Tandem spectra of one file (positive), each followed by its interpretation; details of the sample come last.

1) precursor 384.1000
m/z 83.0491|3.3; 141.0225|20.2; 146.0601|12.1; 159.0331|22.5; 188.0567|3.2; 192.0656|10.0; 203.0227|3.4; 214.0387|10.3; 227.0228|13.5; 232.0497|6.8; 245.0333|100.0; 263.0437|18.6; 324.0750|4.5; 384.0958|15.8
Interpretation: No confident match or formula. tR 55 s.

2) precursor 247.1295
m/z 70.0291|22.7 C3H4NO+; 84.0446|43.0 C4H6NO+; 86.0966|100.0 C5H12N+; 88.0394|21.0 C3H6NO2+; 91.0543|79.2 C7H7+; 107.0492|30.1 C7H7O+; 129.0659|54.8 C5H9N2O2+; 132.1019|49.6 C6H14NO2+; 135.0441|17.2 C8H7O2+; 136.0758|27.9 C8H10NO+; 166.0864|14.6 C9H12NO2+; 171.0653|22.4 C8H11O4+; 201.1233|66.7 C9H17N2O3+; 231.0686|35.0
Interpretation: C10H19N2O5+; most likely C10H18N2O5 as [M+H]+. No structure assigned. (p = 0.99). tR 54 s.
Possible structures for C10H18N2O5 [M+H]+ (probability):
- Asp-Ile, CCC(C)C(NC(=O)C(N)CC(=O)O)C(=O)O 0.07
- beta-Asp-Ile, CCC(C)C(NC(=O)CC(N)C(=O)O)C(=O)O 0.03
- beta-Aspartylleucine, CC(C)CC(NC(=O)CC(N)C(=O)O)C(=O)O 0.03
- other 0.87

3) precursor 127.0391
m/z 53.0391|1.9 C4H5+; 56.9653|5.8; 71.0495|10.5 C4H7O+; 79.0181|1.7; 81.0337|17.1 C5H5O+; 81.0701|9.6; 84.9598|18.6; 85.0286|1.8; 85.0649|2.7; 99.0441|44.9 C5H7O2+; 102.9703|4.8; 109.0285|7.9 C6H5O2+; 120.9808|2.4; 127.0390|100.0 C6H7O3+ precursor
Interpretation: Ion formula C6H7O3+; adduct and structure open. (p = 1.00). tR 54 s.

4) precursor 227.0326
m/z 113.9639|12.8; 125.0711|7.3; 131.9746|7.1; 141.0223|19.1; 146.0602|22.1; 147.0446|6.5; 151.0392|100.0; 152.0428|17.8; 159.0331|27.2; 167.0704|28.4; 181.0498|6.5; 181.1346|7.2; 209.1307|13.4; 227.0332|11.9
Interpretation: Unknown. tR 63 s.

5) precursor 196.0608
m/z 56.9653|6.1; 111.0442|3.0; 121.0285|100.0 C7H5O2+; 131.9968|3.1; 140.0343|6.7 C6H6NO3+; 150.0076|32.9; 151.0503|4.2; 153.0547|5.5 C8H9O3+; 168.0181|12.7
Interpretation: Ion formula C9H10NO4+; adduct and structure open. (p = 1.00). tR 54 s.

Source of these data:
Source: Homo sapiens
MS platform: Q Exactive
Method: C18 positive ESI, Q Exactive
Material: urine
Extract: methanol
Clinical group: healthy
Study: Amerindians UrbanizationGradient
